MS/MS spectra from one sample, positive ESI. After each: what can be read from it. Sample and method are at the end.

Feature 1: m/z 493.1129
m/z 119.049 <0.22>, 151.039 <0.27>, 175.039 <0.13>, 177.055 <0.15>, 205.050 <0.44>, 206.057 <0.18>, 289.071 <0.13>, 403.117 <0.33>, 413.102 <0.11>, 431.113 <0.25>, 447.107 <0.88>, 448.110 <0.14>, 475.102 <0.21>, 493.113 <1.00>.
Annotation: Ion formula C26H21O10+; adduct and structure open. Eluted at 223 s.
Annotated peaks: 119.049 = C8H7O+; 151.039 = C8H7O3+; 175.039 = C10H7O3+; 177.055 = C10H9O3+; 205.050 = C11H9O4+; 206.057 = C11H10O4+•; 289.071 = C15H13O6+; 403.117 = C24H19O6+ loss of C2H2O4; 413.102 = C25H17O6+ loss of CH4O4; 431.113 = C25H19O7+ loss of CH2O3; 447.107 = C25H19O8+ loss of CH2O2; 475.102 = C26H19O9+ loss of H2O; 493.113 = C26H21O10+ (precursor)

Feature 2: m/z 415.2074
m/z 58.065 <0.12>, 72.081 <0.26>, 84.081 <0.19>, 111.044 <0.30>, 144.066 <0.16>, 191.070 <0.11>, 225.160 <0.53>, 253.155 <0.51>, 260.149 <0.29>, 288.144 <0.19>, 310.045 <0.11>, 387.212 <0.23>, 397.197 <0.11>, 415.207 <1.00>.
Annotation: Formula C19H30N2O8 ([M+H]+), rings plus double bonds: 6. No structure assigned. Eluted at 224 s.
Annotated peaks: 58.065 = C3H8N+; 72.081 = C4H10N+; 84.081 = C5H10N+; 111.044 = C6H7O2+; 144.066 = C6H10NO3+; 191.070 = C11H11O3+; 225.160 = C12H21N2O2+ loss of C7H10O6; 253.155 = C13H21N2O3+ loss of C6H10O5; 260.149 = C12H22NO5+ loss of C7H9NO3; 288.144 = C13H22NO6+ loss of C6H9NO2; 387.212 = C18H31N2O7+ loss of CO; 397.197 = C19H29N2O7+ loss of H2O; 415.207 = C19H31N2O8+ (precursor)

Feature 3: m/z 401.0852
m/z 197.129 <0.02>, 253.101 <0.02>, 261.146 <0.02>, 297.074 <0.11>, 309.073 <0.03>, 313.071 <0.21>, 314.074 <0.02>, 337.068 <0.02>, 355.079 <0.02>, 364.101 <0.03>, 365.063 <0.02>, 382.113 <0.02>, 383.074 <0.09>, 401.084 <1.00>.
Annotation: Likely formula C18H18O9 ([M+Na]+, ion C18H18NaO9+). Eluted at 229 s.
Annotated peaks: 297.074 = C15H14NaO5+ loss of C3H4O4; 309.073 = C16H14NaO5+ loss of C2H4O4; 313.071 = C17H13O6+ loss of CH5NaO3; 337.068 = C17H14NaO6+ loss of CH2O2 + H2O; 355.079 = C17H16NaO7+ loss of CH2O2; 383.074 = C18H16NaO8+ loss of H2O; 401.084 = C18H18NaO9+ (precursor)

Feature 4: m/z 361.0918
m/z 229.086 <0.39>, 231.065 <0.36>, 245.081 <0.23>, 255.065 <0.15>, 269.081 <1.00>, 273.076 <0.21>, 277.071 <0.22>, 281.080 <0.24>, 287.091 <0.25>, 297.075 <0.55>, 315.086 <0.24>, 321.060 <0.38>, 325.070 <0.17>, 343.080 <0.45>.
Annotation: Ion formula C18H17O8+; adduct and structure open. Eluted at 229 s.
Annotated peaks: 229.086 = C14H13O3+ loss of C4H4O5; 231.065 = C13H11O4+ loss of C5H6O4; 245.081 = C14H13O4+ loss of C4H4O4; 255.065 = C15H11O4+ loss of C3H6O4; 269.081 = C16H13O4+ loss of C2H4O4; 273.076 = C15H13O5+ loss of C3H4O3; 277.071 = C14H13O6+ loss of C4H4O2; 281.080 = C17H13O4+ loss of CH4O4; 287.091 = C16H15O5+ loss of C2H2O3; 297.075 = C17H13O5+ loss of CH2O2 + H2O; 315.086 = C17H15O6+ loss of CH2O2; 321.060 = C15H13O8+ loss of C3H4; 325.070 = C18H13O6+ loss of 2 H2O; 343.080 = C18H15O7+ loss of H2O

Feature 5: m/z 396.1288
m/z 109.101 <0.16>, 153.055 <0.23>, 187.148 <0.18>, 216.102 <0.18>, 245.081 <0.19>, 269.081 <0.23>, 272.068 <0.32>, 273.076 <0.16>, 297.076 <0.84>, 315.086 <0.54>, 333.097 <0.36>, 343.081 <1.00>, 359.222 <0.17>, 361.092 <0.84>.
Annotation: Ion formula C18H22NO9+; adduct and structure open. Eluted at 229 s.
Annotated peaks: 109.101 = C8H13+; 153.055 = C8H9O3+; 187.148 = C14H19+; 216.102 = C13H14NO2+ loss of C5H8O7; 245.081 = C14H13O4+ loss of C4H9NO5; 269.081 = C16H13O4+ loss of C2H9NO5; 272.068 = C15H12O5+•; 273.076 = C15H13O5+ loss of C3H9NO4; 297.076 = C17H13O5+ loss of CH9NO4; 315.086 = C17H15O6+ loss of CH7NO3; 333.097 = C17H17O7+ loss of CH5NO2; 343.081 = C18H15O7+ loss of 2 H2O + NH3; 361.092 = C18H17O8+ loss of H2O + NH3

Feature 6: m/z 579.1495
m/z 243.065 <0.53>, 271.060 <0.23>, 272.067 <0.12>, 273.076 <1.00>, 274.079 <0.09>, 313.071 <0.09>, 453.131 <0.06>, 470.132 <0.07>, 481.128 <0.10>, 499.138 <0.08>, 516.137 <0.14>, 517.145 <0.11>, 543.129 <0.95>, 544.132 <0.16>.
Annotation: Likely formula C30H26O12 ([M+H]+, ion C30H27O12+). Eluted at 230 s.
Annotated peaks: 243.065 = C14H11O4+; 271.060 = C15H11O5+; 272.067 = C15H12O5+•; 273.076 = C15H13O5+; 313.071 = C17H13O6+; 481.128 = C29H21O7+ loss of CH6O5; 499.138 = C29H23O8+ loss of CH4O4; 543.129 = C30H23O10+ loss of 2 H2O
Candidates for C30H26O12 [M+H]+, with the chance of each: 13% COc1cc(O)c(C(=O)O)c(-c2c(C)cc(O)c(O)c2-c2c(O)c(O)cc(C)c2-c2cc(OC)cc(O)c2C(=O)O)c1; 87% not listed

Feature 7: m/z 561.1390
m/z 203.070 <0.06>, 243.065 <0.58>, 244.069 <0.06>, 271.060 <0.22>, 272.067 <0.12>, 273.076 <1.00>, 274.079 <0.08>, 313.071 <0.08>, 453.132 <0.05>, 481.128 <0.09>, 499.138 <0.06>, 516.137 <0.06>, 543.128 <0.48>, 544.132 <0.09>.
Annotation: Likely formula C30H24O11 ([M+H]+, ion C30H25O11+). Eluted at 230 s.
Annotated peaks: 203.070 = C12H11O3+; 243.065 = C14H11O4+; 271.060 = C15H11O5+; 272.067 = C15H12O5+•; 273.076 = C15H13O5+; 313.071 = C17H13O6+; 481.128 = C29H21O7+ loss of CH4O4; 499.138 = C29H23O8+ loss of CH2O3; 543.128 = C30H23O10+ loss of H2O

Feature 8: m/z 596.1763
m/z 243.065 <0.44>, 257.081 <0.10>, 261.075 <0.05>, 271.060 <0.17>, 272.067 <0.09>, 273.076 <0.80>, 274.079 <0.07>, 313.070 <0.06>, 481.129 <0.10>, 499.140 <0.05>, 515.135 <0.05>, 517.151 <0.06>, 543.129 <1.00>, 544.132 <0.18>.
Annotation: Likely formula C30H26O12 ([M+NH4]+, ion C30H30NO12+). Eluted at 230 s.
Annotated peaks: 243.065 = C14H11O4+; 257.081 = C15H13O4+; 261.075 = C14H13O5+; 271.060 = C15H11O5+; 273.076 = C15H13O5+; 313.070 = C17H13O6+; 481.129 = C29H21O7+ loss of CH9NO5; 499.140 = C29H23O8+ loss of CH7NO4; 515.135 = C29H23O9+ loss of CH7NO3; 543.129 = C30H23O10+ loss of 2 H2O + NH3

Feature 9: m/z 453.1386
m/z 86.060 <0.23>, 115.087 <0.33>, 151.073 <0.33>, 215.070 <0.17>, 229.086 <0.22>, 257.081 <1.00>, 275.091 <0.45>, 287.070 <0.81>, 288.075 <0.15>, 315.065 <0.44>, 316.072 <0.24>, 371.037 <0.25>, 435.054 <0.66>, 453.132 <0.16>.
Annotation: Likely formula C21H24O11 ([M+H]+, ion C21H25O11+). Eluted at 230 s.
Annotated peaks: 215.070 = C13H11O3+; 229.086 = C14H13O3+; 257.081 = C15H13O4+ loss of C6H12O7; 275.091 = C15H15O5+ loss of C6H10O6; 287.070 = C19H11O3+ loss of C2H14O8

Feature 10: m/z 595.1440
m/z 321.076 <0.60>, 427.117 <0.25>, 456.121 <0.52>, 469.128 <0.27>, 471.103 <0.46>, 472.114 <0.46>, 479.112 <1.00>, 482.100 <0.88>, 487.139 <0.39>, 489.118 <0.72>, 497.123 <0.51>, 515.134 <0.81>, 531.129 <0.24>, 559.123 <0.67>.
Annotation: Likely formula C30H26O13 ([M+H]+, ion C30H27O13+). Eluted at 241 s.
Annotated peaks: 321.076 = C19H13O5+; 427.117 = C26H19O6+ loss of C4H8O7; 456.121 = C27H20O7+•; 469.128 = C28H21O7+ loss of C2H6O6; 472.114 = C27H20O8+•; 479.112 = C29H19O7+ loss of CH8O6; 482.100 = C28H18O8+•; 487.139 = C28H23O8+ loss of C2H4O5; 489.118 = C27H21O9+ loss of C3H6O4; 497.123 = C29H21O8+ loss of CH6O5; 515.134 = C29H23O9+ loss of CH4O4; 531.129 = C29H23O10+ loss of CH2O2 + H2O; 559.123 = C30H23O11+ loss of 2 H2O

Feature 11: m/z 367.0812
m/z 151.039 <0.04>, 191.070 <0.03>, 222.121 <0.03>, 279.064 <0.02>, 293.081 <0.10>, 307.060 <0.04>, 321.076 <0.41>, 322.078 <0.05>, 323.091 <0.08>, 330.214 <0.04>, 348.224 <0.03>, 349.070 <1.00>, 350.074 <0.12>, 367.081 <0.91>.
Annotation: Level 3: related to the [M+H]+ ion of Tetracenomycin B3, COc1cc(O)c2c(c1)C(=O)c1cc3cc(O)c(C(=O)O)c(C)c3c(O)c1C2=O, with -CO (-27.9949 Da). Likely C20H14O7, observed as [M+H]+. Treat the relationship as a lead only. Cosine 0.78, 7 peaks. Eluted at 245 s.
Annotated peaks: 151.039 = C8H7O3+; 293.081 = C18H13O4+ loss of C2H2O3; 321.076 = C19H13O5+ loss of CH2O2; 349.070 = C20H13O6+ loss of H2O; 367.081 = C20H15O7+ (precursor)

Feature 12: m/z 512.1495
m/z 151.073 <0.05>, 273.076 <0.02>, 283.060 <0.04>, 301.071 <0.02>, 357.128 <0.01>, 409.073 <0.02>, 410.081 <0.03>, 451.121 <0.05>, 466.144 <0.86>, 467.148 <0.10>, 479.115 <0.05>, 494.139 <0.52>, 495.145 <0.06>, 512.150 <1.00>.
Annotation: Formula C23H19F2N7O5 ([M+H]+), rings plus double bonds: 17. No structure assigned. Eluted at 249 s.
Annotated peaks: 466.144 = C22H18F2N7O3+ loss of CH2O2; 494.139 = C23H18F2N7O4+ loss of H2O; 512.150 = C23H20F2N7O5+ (precursor)

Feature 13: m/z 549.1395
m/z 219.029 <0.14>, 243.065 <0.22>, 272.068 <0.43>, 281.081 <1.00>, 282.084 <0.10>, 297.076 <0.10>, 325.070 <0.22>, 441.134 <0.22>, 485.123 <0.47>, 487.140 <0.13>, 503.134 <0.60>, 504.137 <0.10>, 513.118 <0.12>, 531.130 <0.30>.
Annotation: Likely formula C29H24O11 ([M+H]+, ion C29H25O11+). Eluted at 251 s.
Annotated peaks: 219.029 = C11H7O5+; 243.065 = C14H11O4+; 272.068 = C15H12O5+•; 281.081 = C17H13O4+; 297.076 = C17H13O5+; 325.070 = C18H13O6+; 441.134 = C27H21O6+ loss of C2H4O5; 485.123 = C28H21O8+ loss of CH2O2 + H2O; 487.140 = C28H23O8+ loss of CH2O3; 503.134 = C28H23O9+ loss of CH2O2; 513.118 = C29H21O9+ loss of 2 H2O; 531.130 = C29H23O10+ loss of H2O

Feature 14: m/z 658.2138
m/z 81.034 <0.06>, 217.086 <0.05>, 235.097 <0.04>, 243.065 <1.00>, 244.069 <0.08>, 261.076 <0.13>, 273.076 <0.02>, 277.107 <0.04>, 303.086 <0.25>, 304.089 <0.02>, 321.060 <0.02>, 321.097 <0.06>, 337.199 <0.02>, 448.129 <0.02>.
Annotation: Ion formula C32H36NO14+; adduct and structure open. This ion alone may not settle the call. Eluted at 254 s.
Annotated peaks: 81.034 = C5H5O+; 217.086 = C13H13O3+; 243.065 = C14H11O4+; 261.076 = C14H13O5+; 303.086 = C16H15O6+; 321.097 = C16H17O7+

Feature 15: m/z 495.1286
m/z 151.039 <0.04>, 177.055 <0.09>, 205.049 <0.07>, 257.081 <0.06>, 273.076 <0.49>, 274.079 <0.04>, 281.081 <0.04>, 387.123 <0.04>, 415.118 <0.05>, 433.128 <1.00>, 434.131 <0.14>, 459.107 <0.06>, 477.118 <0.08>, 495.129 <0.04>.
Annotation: Ion formula C26H23O10+; adduct and structure open. Eluted at 254 s.
Annotated peaks: 151.039 = C8H7O3+; 177.055 = C10H9O3+; 205.049 = C11H9O4+; 257.081 = C15H13O4+; 273.076 = C15H13O5+; 281.081 = C17H13O4+; 415.118 = C25H19O6+ loss of CH4O4; 433.128 = C25H21O7+ loss of CH2O3; 459.107 = C26H19O8+ loss of 2 H2O; 477.118 = C26H21O9+ loss of H2O; 495.129 = C26H23O10+ (precursor)

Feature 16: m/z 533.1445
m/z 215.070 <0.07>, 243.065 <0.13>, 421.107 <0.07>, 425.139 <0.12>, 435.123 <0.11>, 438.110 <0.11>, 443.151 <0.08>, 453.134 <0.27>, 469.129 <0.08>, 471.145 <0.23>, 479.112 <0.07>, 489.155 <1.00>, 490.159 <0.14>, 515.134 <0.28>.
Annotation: Tentative composition C29H25O10+. Eluted at 255 s.
Annotated peaks: 215.070 = C13H11O3+; 243.065 = C14H11O4+; 421.107 = C27H17O5+ loss of C2H8O5; 425.139 = C27H21O5+ loss of C2H4O5; 435.123 = C28H19O5+ loss of CH6O5; 438.110 = C27H18O6+•; 453.134 = C28H21O6+ loss of CH4O4; 469.129 = C28H21O7+ loss of CH2O2 + H2O; 471.145 = C28H23O7+ loss of CH2O3; 479.112 = C29H19O7+ loss of 3 H2O; 489.155 = C28H25O8+ loss of CO2; 515.134 = C29H23O9+ loss of H2O

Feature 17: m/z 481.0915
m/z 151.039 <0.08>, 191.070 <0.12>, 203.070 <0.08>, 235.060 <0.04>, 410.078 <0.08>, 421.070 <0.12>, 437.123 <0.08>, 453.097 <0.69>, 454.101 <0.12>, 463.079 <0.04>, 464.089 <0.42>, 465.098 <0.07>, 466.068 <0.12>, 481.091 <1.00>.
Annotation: Best formula C28H16O8 as [M+H]+; not identified further. Eluted at 256 s.
Annotated peaks: 151.039 = C8H7O3+; 410.078 = C25H14O6+•; 453.097 = C27H17O7+ loss of CO; 464.089 = C28H16O7+•; 466.068 = C27H14O8+•; 481.091 = C28H17O8+ (precursor)

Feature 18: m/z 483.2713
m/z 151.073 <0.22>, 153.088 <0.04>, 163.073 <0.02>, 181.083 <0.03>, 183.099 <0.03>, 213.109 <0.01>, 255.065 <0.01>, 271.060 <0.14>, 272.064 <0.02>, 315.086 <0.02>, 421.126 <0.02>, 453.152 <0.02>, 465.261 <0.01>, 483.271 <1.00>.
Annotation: Ion formula C27H40NaO6+; adduct and structure open. This ion alone may not settle the call. Eluted at 261 s.
Annotated peaks: 151.073 = C7H12NaO2+; 153.088 = C7H14NaO2+; 163.073 = C8H12NaO2+; 181.083 = C8H14NaO3+; 183.099 = C8H16NaO3+; 213.109 = C9H18NaO4+; 255.065 = C15H11O4+; 465.261 = C27H38NaO5+ loss of H2O; 483.271 = C27H40NaO6+ (precursor)

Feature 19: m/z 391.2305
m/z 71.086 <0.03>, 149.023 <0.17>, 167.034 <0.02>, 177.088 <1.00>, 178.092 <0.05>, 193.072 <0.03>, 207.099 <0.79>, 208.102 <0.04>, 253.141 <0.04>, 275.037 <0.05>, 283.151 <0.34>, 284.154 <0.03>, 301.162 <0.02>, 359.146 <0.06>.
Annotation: Likely formula C15H30N6O6 ([M+H]+, ion C15H31N6O6+). Eluted at 261 s.
Annotated peaks: 149.023 = C8H5O3+; 177.088 = C7H9N6+; 207.099 = C8H11N6O+ loss of C7H20O5

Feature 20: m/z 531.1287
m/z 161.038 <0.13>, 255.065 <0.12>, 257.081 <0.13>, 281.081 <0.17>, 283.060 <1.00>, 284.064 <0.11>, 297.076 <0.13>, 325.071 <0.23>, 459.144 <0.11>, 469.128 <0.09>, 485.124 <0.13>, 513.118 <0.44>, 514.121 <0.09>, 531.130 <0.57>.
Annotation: Ion formula C29H23O10+; adduct and structure open. Eluted at 262 s.
Annotated peaks: 255.065 = C15H11O4+; 257.081 = C15H13O4+; 281.081 = C17H13O4+; 283.060 = C16H11O5+; 297.076 = C17H13O5+; 325.071 = C18H13O6+; 459.144 = C27H23O7+ loss of C2O3; 469.128 = C28H21O7+ loss of CH2O3; 485.124 = C28H21O8+ loss of CH2O2; 513.118 = C29H21O9+ loss of H2O; 531.130 = C29H23O10+ (precursor)

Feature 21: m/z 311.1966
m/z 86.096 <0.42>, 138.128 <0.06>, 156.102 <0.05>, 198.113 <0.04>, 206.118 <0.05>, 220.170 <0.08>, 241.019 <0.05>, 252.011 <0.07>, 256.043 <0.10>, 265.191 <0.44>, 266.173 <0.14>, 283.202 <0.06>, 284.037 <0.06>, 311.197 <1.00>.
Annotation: Ion formula C16H27N2O4+; adduct and structure open. Eluted at 267 s.
Annotated peaks: 86.096 = C5H12N+; 138.128 = C9H16N+ loss of C7H11NO4; 156.102 = C8H14NO2+ loss of C8H13NO2; 198.113 = C10H16NO3+ loss of C6H11NO; 206.118 = C12H16NO2+ loss of C4H11NO2; 220.170 = C14H22NO+ loss of C2H5NO3; 265.191 = C15H25N2O2+ loss of CH2O2; 283.202 = C15H27N2O3+ loss of CO; 311.197 = C16H27N2O4+ (precursor)

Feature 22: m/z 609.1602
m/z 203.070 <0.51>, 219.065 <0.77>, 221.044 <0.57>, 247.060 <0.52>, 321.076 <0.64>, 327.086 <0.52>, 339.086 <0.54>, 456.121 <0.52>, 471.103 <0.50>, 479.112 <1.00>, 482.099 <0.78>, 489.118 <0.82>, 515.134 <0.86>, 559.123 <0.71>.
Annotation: Tentative composition C31H29O13+. Eluted at 270 s.
Annotated peaks: 203.070 = C12H11O3+; 219.065 = C12H11O4+; 221.044 = C11H9O5+; 247.060 = C13H11O5+; 321.076 = C19H13O5+; 327.086 = C18H15O6+; 339.086 = C19H15O6+; 456.121 = C27H20O7+•; 479.112 = C29H19O7+ loss of C2H10O6; 482.099 = C28H18O8+•; 489.118 = C27H21O9+ loss of C4H8O4; 515.134 = C29H23O9+ loss of C2H6O4; 559.123 = C30H23O11+ loss of CH6O2

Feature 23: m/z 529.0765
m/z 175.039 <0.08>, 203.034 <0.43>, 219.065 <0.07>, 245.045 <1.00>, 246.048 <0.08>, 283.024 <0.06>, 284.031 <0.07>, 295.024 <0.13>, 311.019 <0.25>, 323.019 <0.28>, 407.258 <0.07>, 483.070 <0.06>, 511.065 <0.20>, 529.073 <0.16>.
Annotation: Ion formula C28H17O11+; adduct and structure open. Eluted at 273 s.
Annotated peaks: 175.039 = C10H7O3+; 203.034 = C11H7O4+; 245.045 = C13H9O5+; 483.070 = C27H15O9+ loss of CH2O2; 511.065 = C28H15O10+ loss of H2O; 529.073 = C28H17O11+ (precursor)

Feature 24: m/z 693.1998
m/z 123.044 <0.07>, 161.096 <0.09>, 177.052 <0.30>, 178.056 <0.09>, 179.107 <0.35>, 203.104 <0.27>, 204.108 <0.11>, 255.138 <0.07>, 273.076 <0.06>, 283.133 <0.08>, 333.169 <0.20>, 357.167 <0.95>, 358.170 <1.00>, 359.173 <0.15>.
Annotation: No confident match or formula. Eluted at 288 s.

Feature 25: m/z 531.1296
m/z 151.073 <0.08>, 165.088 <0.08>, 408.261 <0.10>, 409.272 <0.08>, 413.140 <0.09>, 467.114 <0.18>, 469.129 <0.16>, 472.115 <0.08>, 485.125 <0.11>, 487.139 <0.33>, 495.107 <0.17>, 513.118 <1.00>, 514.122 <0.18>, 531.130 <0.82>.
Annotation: Likely formula C29H22O10 ([M+H]+, ion C29H23O10+). Eluted at 298 s.
Annotated peaks: 413.140 = C26H21O5+ loss of C3H2O5; 467.114 = C28H19O7+ loss of CH2O2 + H2O; 469.129 = C28H21O7+ loss of CH2O3; 487.139 = C28H23O8+ loss of CO2; 495.107 = C29H19O8+ loss of 2 H2O; 513.118 = C29H21O9+ loss of H2O; 531.130 = C29H23O10+ (precursor)

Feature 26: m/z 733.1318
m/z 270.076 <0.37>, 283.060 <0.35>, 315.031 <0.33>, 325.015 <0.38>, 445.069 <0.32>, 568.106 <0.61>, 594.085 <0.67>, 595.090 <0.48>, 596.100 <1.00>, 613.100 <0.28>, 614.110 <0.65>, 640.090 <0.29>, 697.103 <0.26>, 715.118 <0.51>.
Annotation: Formula only (level 4): C28H22F2N8O14, [M+H]+. Eluted at 308 s.
Annotated peaks: 596.100 = C24H18N7O12+ loss of C4H5F2NO2; 640.090 = C25H18N7O14+ loss of C3H5F2N; 697.103 = C28H20FN7O14+•; 715.118 = C28H21F2N8O13+ loss of H2O

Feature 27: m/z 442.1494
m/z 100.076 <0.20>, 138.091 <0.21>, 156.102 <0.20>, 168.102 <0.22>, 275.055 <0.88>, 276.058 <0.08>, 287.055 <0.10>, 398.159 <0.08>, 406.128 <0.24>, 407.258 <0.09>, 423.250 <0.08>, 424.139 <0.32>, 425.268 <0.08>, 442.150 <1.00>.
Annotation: Tentative composition C23H24NO8+. Eluted at 328 s.
Annotated peaks: 100.076 = C5H10NO+; 138.091 = C8H12NO+; 156.102 = C8H14NO2+; 168.102 = C9H14NO2+; 275.055 = C14H11O6+ loss of C9H13NO2; 287.055 = C15H11O6+ loss of C8H13NO2; 398.159 = C22H24NO6+ loss of CO2; 406.128 = C23H20NO6+ loss of 2 H2O; 424.139 = C23H22NO7+ loss of H2O; 442.150 = C23H24NO8+ (precursor)

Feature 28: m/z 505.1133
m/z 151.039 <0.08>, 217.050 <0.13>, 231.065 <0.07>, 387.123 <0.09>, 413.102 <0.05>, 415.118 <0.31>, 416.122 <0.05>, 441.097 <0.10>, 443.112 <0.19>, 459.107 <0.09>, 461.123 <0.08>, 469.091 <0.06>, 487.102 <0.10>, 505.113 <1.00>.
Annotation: Ion formula C27H21O10+; adduct and structure open. Eluted at 330 s.
Annotated peaks: 151.039 = C8H7O3+; 217.050 = C12H9O4+; 231.065 = C13H11O4+; 387.123 = C24H19O5+ loss of C3H2O5; 413.102 = C25H17O6+ loss of C2H4O4; 415.118 = C25H19O6+ loss of C2H2O4; 441.097 = C26H17O7+ loss of CH2O2 + H2O; 443.112 = C26H19O7+ loss of CH2O3; 459.107 = C26H19O8+ loss of CH2O2; 461.123 = C26H21O8+ loss of CO2; 469.091 = C27H17O8+ loss of 2 H2O; 487.102 = C27H19O9+ loss of H2O; 505.113 = C27H21O10+ (precursor)

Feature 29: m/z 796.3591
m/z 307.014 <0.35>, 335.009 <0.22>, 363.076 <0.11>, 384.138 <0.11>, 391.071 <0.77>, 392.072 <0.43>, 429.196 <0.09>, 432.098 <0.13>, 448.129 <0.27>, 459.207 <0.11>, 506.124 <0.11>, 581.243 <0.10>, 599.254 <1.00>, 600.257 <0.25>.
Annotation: Unknown. Eluted at 332 s.

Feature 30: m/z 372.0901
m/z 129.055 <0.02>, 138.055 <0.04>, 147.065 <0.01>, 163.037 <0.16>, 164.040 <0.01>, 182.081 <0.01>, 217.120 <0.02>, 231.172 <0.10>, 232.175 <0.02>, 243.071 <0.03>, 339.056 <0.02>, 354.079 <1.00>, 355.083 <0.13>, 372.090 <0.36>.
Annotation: Formula C13H19NO10 ([M+Na]+), rings plus double bonds: 5. No structure assigned. Eluted at 336 s.
Annotated peaks: 138.055 = C7H8NO2+; 163.037 = C7H8NaO3+; 354.079 = C13H17NNaO9+ loss of H2O; 372.090 = C13H19NNaO10+ (precursor)

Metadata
Species: Alternaria
Instrument: Q Exactive
Sample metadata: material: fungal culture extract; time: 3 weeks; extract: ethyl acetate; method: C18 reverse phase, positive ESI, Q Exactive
Data set: Chemical and Genetic Fungal Diversity
